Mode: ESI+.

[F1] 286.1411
m/z:55.055; height:0.046; ann:C4H7+
m/z:70.065; height:0.039; ann:C4H8N+
m/z:84.081; height:0.033; ann:C5H10N+
m/z:87.044; height:0.032; ann:C4H7O2+
m/z:101.060; height:0.094; ann:C5H9O2+
m/z:111.044; height:0.033; ann:C6H7O2+
m/z:112.076; height:0.067; ann:C6H10NO+
m/z:128.071; height:0.062; ann:C6H10NO2+
m/z:130.087; height:0.063; ann:C6H12NO2+
m/z:140.071; height:0.047; ann:C7H10NO2+
m/z:140.082; height:0.040; ann:C6H10N3O+
m/z:153.041; height:0.035
m/z:168.077; height:0.158; ann:C7H10N3O2+
m/z:174.076; height:0.030; ann:C7H12NO4+
m/z:200.104; height:0.160; ann:C8H14N3O3+ loss of C4H6O2
m/z:250.119; height:0.071; ann:C12H16N3O3+ loss of 2 H2O
m/z:268.130; height:0.142; ann:C12H18N3O4+ loss of H2O
m/z:286.140; height:1.000; ann:C12H20N3O5+ precursor
Annotation: The ion is C12H20N3O5+. Confidence 0.97. Retention time: 27 s.

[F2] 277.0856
m/z:70.065; height:0.074; ann:C4H8N+
m/z:100.039; height:0.102; ann:C4H6NO2+
m/z:101.071; height:0.145; ann:C4H9N2O+
m/z:114.037; height:0.124; ann:C5H8NS+
m/z:116.071; height:0.070; ann:C5H10NO2+
m/z:126.055; height:0.070; ann:C6H8NO2+
m/z:128.053; height:0.419; ann:C6H10NS+
m/z:138.055; height:0.389; ann:C7H8NO2+
m/z:144.066; height:0.081; ann:C6H10NO3+
m/z:160.043; height:1.000; ann:C6H10NO2S+
m/z:174.059; height:0.555; ann:C7H12NO2S+
m/z:187.090; height:0.140; ann:C8H15N2OS+ loss of C2H2O4
m/z:214.144; height:0.237
m/z:217.064; height:0.099; ann:C8H13N2O3S+ loss of C2H4O2
m/z:233.096; height:0.309; ann:C9H17N2O3S+ loss of CO2
m/z:242.139; height:0.156
m/z:260.149; height:0.262
m/z:277.087; height:0.084; ann:C10H17N2O5S+ precursor
Annotation: Likely formula C10H16N2O5S ([M+H]+, ion C10H17N2O5S+). Likely class: Carboxylic acids and derivatives. Confidence 0.96. Retention time: 31 s.

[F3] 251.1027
m/z:55.055; height:0.042; ann:C4H7+
m/z:101.060; height:0.074; ann:C5H9O2+
m/z:107.049; height:0.100; ann:C7H7O+
m/z:122.060; height:0.563; ann:C7H8NO+
m/z:123.064; height:0.042
m/z:136.076; height:0.099; ann:C8H10NO+
m/z:137.046; height:0.038
m/z:152.071; height:0.126; ann:C8H10NO2+ loss of C4H5NO2
m/z:164.071; height:1.000; ann:C9H10NO2+ loss of C3H5NO2
m/z:165.074; height:0.098
m/z:192.066; height:0.100; ann:C10H10NO3+ loss of C2H5NO
Annotation: Likely formula C12H14N2O4 ([M+H]+, ion C12H15N2O4+). Confidence 0.84. Retention time: 35 s.

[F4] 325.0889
m/z:70.065; height:0.150; ann:C4H8N+
m/z:98.060; height:0.143; ann:C5H8NO+
m/z:102.037; height:0.271; ann:C4H8NS+
m/z:106.999; height:0.615
m/z:116.071; height:0.117; ann:C5H10NO2+
m/z:126.055; height:0.063; ann:C6H8NO2+
m/z:131.016; height:0.240; ann:C5H7O2S+
m/z:144.066; height:0.056; ann:C6H10NO3+
m/z:148.043; height:1.000; ann:C5H10NO2S+
m/z:149.046; height:0.059
m/z:162.022; height:0.097; ann:C5H8NO3S+
m/z:176.038; height:0.043; ann:C6H10NO3S+
m/z:180.015; height:0.082; ann:C5H10NO2S2+
m/z:208.010; height:0.533; ann:C6H10NO3S2+
m/z:223.108; height:0.294; ann:C11H15N2O3+
m/z:244.046; height:0.042; ann:C10H14NO2S2+ loss of CH7NO3
m/z:262.057; height:0.137; ann:C10H16NO3S2+ loss of CH5NO2
m/z:325.089; height:0.170; ann:C11H21N2O5S2+ precursor
Annotation: Likely formula C11H20N2O5S2 ([M+H]+, ion C11H21N2O5S2+). Likely class: Carboxylic acids and derivatives. Confidence 0.97. Retention time: 43 s.
Structure candidates for C11H20N2O5S2 [M+H]+, most likely first: CC(C)(SSC(C)(C)C(NC=O)C(=O)O)C(N)C(=O)O (in silico) 20%; not listed 80%

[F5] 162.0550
m/z:84.045; height:0.010
m/z:84.960; height:0.023
m/z:85.029; height:0.025; ann:C4H5O2+ loss of C5H3N
m/z:85.065; height:0.012
m/z:88.039; height:0.009
m/z:97.029; height:0.009; ann:C5H5O2+ loss of C4H3N
m/z:105.034; height:0.021; ann:C7H5O+ loss of C2H3NO
m/z:107.049; height:0.015; ann:C7H7O+ loss of C2HNO
m/z:116.050; height:0.015; ann:C8H6N+ loss of CH2O2
m/z:116.071; height:0.009
m/z:117.055; height:0.011
m/z:127.076; height:0.020
m/z:134.060; height:0.034; ann:C8H8NO+ loss of CO
m/z:134.081; height:0.017
m/z:136.076; height:0.014
m/z:144.045; height:0.134; ann:C9H6NO+ loss of H2O
m/z:144.066; height:0.016
m/z:162.055; height:1.000; ann:C9H8NO2+ precursor
Annotation: The ion is C9H8NO2+. Confidence 0.99. Retention time: 49 s.

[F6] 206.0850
m/z:56.050; height:0.083; ann:C3H6N+
m/z:73.011; height:0.032
m/z:74.060; height:1.000; ann:C3H8NO+
m/z:75.064; height:0.033
m/z:87.026; height:0.242; ann:C4H7S+
m/z:100.076; height:0.034
m/z:114.055; height:0.043; ann:C5H8NO2+ loss of C3H8OS
m/z:115.021; height:0.075; ann:C5H7OS+ loss of C3H9NO2
m/z:133.032; height:0.042; ann:C5H9O2S+ loss of C3H7NO
m/z:142.069; height:0.255; ann:C7H12NS+ loss of CH2O2 + H2O
m/z:188.074; height:0.148; ann:C8H14NO2S+ loss of H2O
m/z:206.085; height:0.129; ann:C8H16NO3S+ precursor
Annotation: Likely formula C8H15NO3S ([M+H]+, ion C8H16NO3S+). Likely class: Carboxylic acids and derivatives. Confidence 0.95. Retention time: 41 s.
Structure candidates for C8H15NO3S [M+H]+, most likely first: CC(O)C1NC(C(=O)O)C(C)(C)S1 (in silico) 12%; CC1(CO)NC(C(=O)O)C(C)(C)S1 (in silico) 4%; not listed 84%

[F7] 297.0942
m/z:73.011; height:0.052
m/z:102.037; height:0.125; ann:C4H8NS+
m/z:106.999; height:1.000; ann:C3H7S2+
m/z:108.002; height:0.032
m/z:115.063; height:0.033
m/z:131.016; height:0.105; ann:C5H7O2S+
m/z:148.043; height:0.426; ann:C5H10NO2S+ (*SC(C)(C)C(N)C(=O)O)
m/z:150.059; height:0.106; ann:C5H12NO2S+ (*SC(C)(C)C(N)C(=O)O)
m/z:180.015; height:0.641; ann:C5H10NO2S2+ (*SSC(C)(C)C(N)C(=O)O)
m/z:297.094; height:0.157; ann:C10H21N2O4S2+ precursor
Annotation: Putatively Penicillamine disulfide (C10H20N2O4S2, [M+H]+): CC(C)(SSC(C)(C)C(N)C(=O)O)C(N)C(=O)O. Class: Organic acids and derivatives / Carboxylic acids and derivatives. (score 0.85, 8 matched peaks). Retention time: 18 s.

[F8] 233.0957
m/z:59.061; height:0.077; ann:C2H7N2+
m/z:74.006; height:0.069; ann:C2H4NS+
m/z:74.060; height:0.095; ann:C3H8NO+
m/z:87.026; height:0.053; ann:C4H7S+
m/z:100.039; height:0.165; ann:C4H6NO2+
m/z:101.071; height:0.229; ann:C4H9N2O+
m/z:104.053; height:0.046; ann:C4H10NS+
m/z:128.053; height:0.680; ann:C6H10NS+
m/z:129.056; height:0.041
m/z:146.064; height:0.109; ann:C6H12NOS+ loss of C3H5NO2
m/z:156.102; height:0.108; ann:C8H14NO2+ loss of CH3NOS
m/z:174.059; height:1.000; ann:C7H12NO2S+ loss of C2H5NO
m/z:174.113; height:0.081; ann:C8H16NO3+ loss of CHNS
m/z:175.062; height:0.077
m/z:187.090; height:0.270; ann:C8H15N2OS+ loss of CH2O2
m/z:192.123; height:0.044
m/z:216.123; height:0.133
m/z:233.096; height:0.726; ann:C9H17N2O3S+ precursor
Annotation: The ion is C9H17N2O3S+. Likely class: Carboxylic acids and derivatives. Confidence 1.00. Retention time: 35 s.

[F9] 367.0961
m/z:69.045; height:0.107; ann:C3H5N2+
m/z:87.026; height:0.113; ann:C4H7S+
m/z:107.049; height:0.218; ann:C7H7O+
m/z:113.035; height:0.116; ann:C4H5N2O2+
m/z:114.037; height:0.207; ann:C5H8NS+
m/z:122.060; height:0.080; ann:C7H8NO+
m/z:128.053; height:0.151; ann:C6H10NS+
m/z:160.043; height:1.000; ann:C6H10NO2S+
m/z:163.087; height:0.090; ann:C9H11N2O+
m/z:174.059; height:0.108; ann:C7H12NO2S+
m/z:183.059; height:0.146; ann:C8H11N2OS+
m/z:189.070; height:0.921
m/z:190.073; height:0.080
m/z:191.082; height:0.138; ann:C10H11N2O2+
m/z:243.113; height:0.104; ann:C14H15N2O2+
m/z:277.101; height:0.080; ann:C14H17N2O2S+ loss of C2H2O4
m/z:323.106; height:0.234; ann:C15H19N2O4S+ loss of CO2
m/z:367.096; height:0.077; ann:C16H19N2O6S+ precursor
Annotation: The ion is C16H19N2O6S+. Confidence 0.95. Retention time: 28 s.

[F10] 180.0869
m/z:60.045; height:0.093; ann:C2H6NO+
m/z:69.034; height:0.117; ann:C4H5O+
m/z:72.045; height:0.172; ann:C3H6NO+
m/z:84.045; height:0.194; ann:C4H6NO+ loss of C2H8O4
m/z:85.029; height:0.410; ann:C4H5O2+ loss of C2H9NO3
m/z:87.044; height:1.000; ann:C4H7O2+ loss of C2H7NO3
m/z:94.065; height:0.125
m/z:96.044; height:0.906; ann:C5H6NO+ loss of CH8O4
m/z:97.029; height:0.094; ann:C5H5O2+ loss of CH9NO3
m/z:122.060; height:0.071
m/z:123.044; height:0.083
m/z:127.039; height:0.235; ann:C6H7O3+ loss of 2 H2O + NH3
m/z:136.076; height:0.281
m/z:144.066; height:0.107; ann:C6H10NO3+ loss of 2 H2O
m/z:145.050; height:0.101; ann:C6H9O4+ loss of H2O + NH3
m/z:162.076; height:0.317; ann:C6H12NO4+ loss of H2O
m/z:163.062; height:0.426
m/z:165.055; height:0.096
Annotation: Likely formula C6H13NO5 ([M+H]+, ion C6H14NO5+). Confidence 0.97. Retention time: 19 s.

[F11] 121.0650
m/z:56.050; height:0.026
m/z:74.060; height:0.057
m/z:77.039; height:0.015; ann:C6H5+ loss of C2H4O
m/z:91.054; height:0.217; ann:C7H7+ loss of CH2O
m/z:92.058; height:0.016
m/z:93.070; height:0.376; ann:C7H9+ loss of CO
m/z:94.073; height:0.030
m/z:95.049; height:0.114; ann:C6H7O+ loss of C2H2
m/z:102.055; height:0.013
m/z:103.054; height:0.261; ann:C8H7+ loss of H2O
m/z:104.058; height:0.021
m/z:105.045; height:0.015
m/z:121.065; height:1.000; ann:C8H9O+ precursor
Annotation: The ion is C8H9O+. Confidence 1.00. Retention time: 23 s.

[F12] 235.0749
m/z:58.053; height:0.065
m/z:59.061; height:0.056; ann:C2H7N2+
m/z:87.026; height:0.038
m/z:100.039; height:0.257; ann:C4H6NO2+
m/z:102.037; height:0.041; ann:C4H8NS+
m/z:128.053; height:1.000; ann:C6H10NS+
m/z:129.056; height:0.066
m/z:146.064; height:0.141; ann:C6H12NOS+ loss of C2H3NO3
m/z:160.043; height:0.203; ann:C6H10NO2S+ loss of C2H5NO2
m/z:174.059; height:0.733; ann:C7H12NO2S+ loss of CH3NO2
m/z:175.062; height:0.057
m/z:191.085; height:0.286; ann:C7H15N2O2S+ loss of CO2
m/z:218.048; height:0.030
m/z:235.075; height:0.184; ann:C8H15N2O4S+ precursor
Annotation: Likely formula C8H14N2O4S ([M+H]+, ion C8H15N2O4S+). Confidence 0.86. Retention time: 22 s.
Structure candidates for C8H14N2O4S [M+H]+, most likely first: CC1(C)SC(C(N)C(=O)O)NC1C(=O)O 16%; not listed 84%

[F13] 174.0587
m/z:54.034; height:0.040; ann:C3H4N+
m/z:58.995; height:0.035
m/z:70.066; height:0.032
m/z:72.081; height:0.041; ann:C4H10N+
m/z:86.097; height:0.033
m/z:100.039; height:0.480; ann:C4H6NO2+ loss of C3H6S
m/z:102.037; height:0.043; ann:C4H8NS+ loss of C3H4O2
m/z:114.055; height:0.095; ann:C5H8NO2+ loss of C2H4S
m/z:116.071; height:0.036
m/z:128.053; height:1.000; ann:C6H10NS+ loss of CH2O2
m/z:128.107; height:0.043
m/z:129.057; height:0.072
m/z:129.103; height:0.032
m/z:146.064; height:0.086; ann:C6H12NOS+ loss of CO
m/z:156.102; height:0.036
m/z:159.077; height:0.033
m/z:174.059; height:0.359; ann:C7H12NO2S+ precursor
Annotation: The ion is C7H12NO2S+. Possibly formed in the source. Confidence 0.95. Retention time: 26 s.

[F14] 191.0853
m/z:100.039; height:0.281; ann:C4H6NO2+ loss of C3H9NS
m/z:128.053; height:0.818; ann:C6H10NS+ loss of CH5NO2
m/z:129.056; height:0.047
m/z:146.064; height:0.111; ann:C6H12NOS+ loss of CH3NO
m/z:174.059; height:1.000; ann:C7H12NO2S+ loss of NH3
m/z:175.062; height:0.086
m/z:191.085; height:0.103; ann:C7H15N2O2S+ precursor
Annotation: Ion formula probably C7H15N2O2S+. Confidence 0.82. Possibly an in-source product of F12. Retention time: 25 s.

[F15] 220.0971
m/z:60.045; height:0.111; ann:C2H6NO+
m/z:87.026; height:0.147
m/z:88.039; height:0.143; ann:C3H6NO2+
m/z:90.055; height:0.573; ann:C3H8NO2+
m/z:100.039; height:0.089; ann:C4H6NO2+
m/z:100.076; height:0.078; ann:C5H10NO+
m/z:116.034; height:0.083; ann:C4H6NO3+
m/z:124.076; height:0.080; ann:C7H10NO+ loss of C5H4O2
m/z:128.053; height:0.169
m/z:156.048; height:0.108
m/z:160.043; height:0.179
m/z:174.059; height:0.250
m/z:174.092; height:0.991; ann:C11H12NO+ loss of CH2O2
m/z:175.095; height:0.113
m/z:178.123; height:0.075
m/z:184.097; height:0.136
m/z:202.108; height:0.206
m/z:220.097; height:1.000; ann:C12H14NO3+ precursor
Annotation: The ion is C12H14NO3+. Confidence 0.99. Retention time: 41 s.

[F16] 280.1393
m/z:72.081; height:0.146; ann:C4H10N+
m/z:84.080; height:0.064
m/z:97.028; height:0.051; ann:C5H5O2+
m/z:101.060; height:0.039
m/z:112.076; height:0.037
m/z:118.086; height:0.155; ann:C5H12NO2+
m/z:127.039; height:0.042; ann:C6H7O3+
m/z:130.087; height:0.144
m/z:196.097; height:0.117; ann:C10H14NO3+ loss of CH8O4
m/z:198.113; height:0.085; ann:C10H16NO3+ loss of CH6O4
m/z:216.123; height:0.340; ann:C10H18NO4+ loss of CH2O2 + H2O
m/z:217.127; height:0.042
m/z:234.134; height:0.106; ann:C10H20NO5+ loss of CH2O2
m/z:244.118; height:0.402; ann:C11H18NO5+ loss of 2 H2O
m/z:245.122; height:0.059
m/z:262.129; height:1.000; ann:C11H20NO6+ loss of H2O
m/z:263.132; height:0.125
m/z:280.140; height:0.174; ann:C11H22NO7+ precursor
Annotation: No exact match. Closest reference: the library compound, CC(C)CC(NC(C=O)C(O)C(O)C(O)CO)C(=O)O ([M+H]+ 294.1547), shifted by -14.0157 (-CH2). So [M+H]+ of C11H21NO7. The formula is firmer than the structure. Retention time: 18 s.

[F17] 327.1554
m/z:55.055; height:0.063; ann:C4H7+
m/z:101.060; height:0.144; ann:C5H9O2+
m/z:127.039; height:0.060; ann:C6H7O3+
m/z:127.050; height:0.111; ann:C5H7N2O2+
m/z:223.108; height:0.183; ann:C11H15N2O3+
m/z:224.111; height:0.049
m/z:227.103; height:1.000; ann:C10H15N2O4+
m/z:228.106; height:0.093
m/z:310.128; height:0.032
m/z:327.155; height:0.730; ann:C15H23N2O6+ precursor
Annotation: Ion formula probably C15H23N2O6+. Confidence 0.73. Retention time: 48 s.

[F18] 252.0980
m/z:55.055; height:0.296; ann:C4H7+
m/z:69.034; height:0.192; ann:C4H5O+
m/z:83.049; height:0.153; ann:C5H7O+
m/z:87.044; height:0.150; ann:C4H7O2+
m/z:101.060; height:0.408; ann:C5H9O2+
m/z:107.049; height:0.141; ann:C7H7O+
m/z:137.046; height:0.150
m/z:145.097; height:0.153
m/z:148.043; height:0.099
m/z:152.071; height:0.831; ann:C8H10NO2+
m/z:166.061; height:0.562; ann:C7H8N3O2+ loss of C4H6O2
m/z:206.093; height:0.171; ann:C10H12N3O2+ loss of CH2O2
m/z:219.015; height:0.112
m/z:233.129; height:0.151
m/z:234.088; height:1.000; ann:C11H12N3O3+ loss of H2O
m/z:235.091; height:0.104
m/z:236.091; height:0.103
m/z:252.098; height:0.362; ann:C11H14N3O4+ precursor
Annotation: Likely formula C11H13N3O4 ([M+H]+, ion C11H14N3O4+). Confidence 0.84. Retention time: 46 s.

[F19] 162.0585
m/z:69.070; height:0.070; ann:C5H9+ loss of CH3NO2S
m/z:70.065; height:0.055; ann:C4H8N+ loss of C2H4O2S
m/z:85.029; height:0.055; ann:C4H5O2+ loss of C2H7NS
m/z:85.065; height:0.044; ann:C5H9O+ loss of CH3NOS
m/z:87.026; height:0.119; ann:C4H7S+ loss of C2H5NO2
m/z:88.039; height:0.048; ann:C3H6NO2+ loss of C3H6S
m/z:97.065; height:0.115; ann:C6H9O+ loss of H3NOS
m/z:100.076; height:0.109; ann:C5H10NO+ loss of CH2OS
m/z:101.042; height:0.067; ann:C5H9S+ loss of CH3NO2
m/z:101.060; height:0.038
m/z:115.021; height:0.043; ann:C5H7OS+ loss of CH5NO
m/z:116.053; height:1.000; ann:C5H10NS+ loss of CH2O2
m/z:117.056; height:0.061
m/z:126.092; height:0.035
m/z:145.032; height:0.032
m/z:145.065; height:0.039
m/z:160.076; height:0.092
m/z:162.059; height:0.409; ann:C6H12NO2S+ precursor
Annotation: Likely formula C6H11NO2S ([M+H]+, ion C6H12NO2S+). Confidence 0.85. Retention time: 26 s.
Structure candidates for C6H11NO2S [M+H]+, most likely first: 5,5-Dimethyl-1,3-thiazolane-4-carboxylic acid, CC1(C)SCNC1C(=O)O 41%; 4,4-dimethyl-1,3-thiazolidine-5-carboxylic acid, CC1(C)NCSC1C(=O)O 4%; not listed 55%

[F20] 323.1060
m/z:69.045; height:0.071; ann:C3H5N2+
m/z:87.026; height:0.035
m/z:107.049; height:0.263; ann:C7H7O+
m/z:122.060; height:0.036
m/z:126.038; height:0.053; ann:C6H8NS+
m/z:128.053; height:0.058; ann:C6H10NS+
m/z:143.064; height:0.051; ann:C6H11N2S+
m/z:160.043; height:0.049; ann:C6H10NO2S+
m/z:163.087; height:0.032
m/z:174.059; height:0.053; ann:C7H12NO2S+
m/z:189.070; height:1.000; ann:C7H13N2O2S+
m/z:190.073; height:0.076
m/z:191.082; height:0.054; ann:C10H11N2O2+
m/z:229.064; height:0.034
m/z:277.101; height:0.055; ann:C14H17N2O2S+ loss of CH2O2
m/z:305.096; height:0.061; ann:C15H17N2O3S+ loss of H2O
m/z:323.106; height:0.364; ann:C15H19N2O4S+ precursor
Annotation: The ion is C15H19N2O4S+. Confidence 0.99. Retention time: 29 s.

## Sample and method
Organism or sample type: Homo sapiens
MS platform: Q Exactive
Study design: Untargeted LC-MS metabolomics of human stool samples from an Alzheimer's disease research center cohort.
Sample: material: stool
Data set: U19 Stanford ADRC Samples
Keywords: metabolomics, stool samples
Accession: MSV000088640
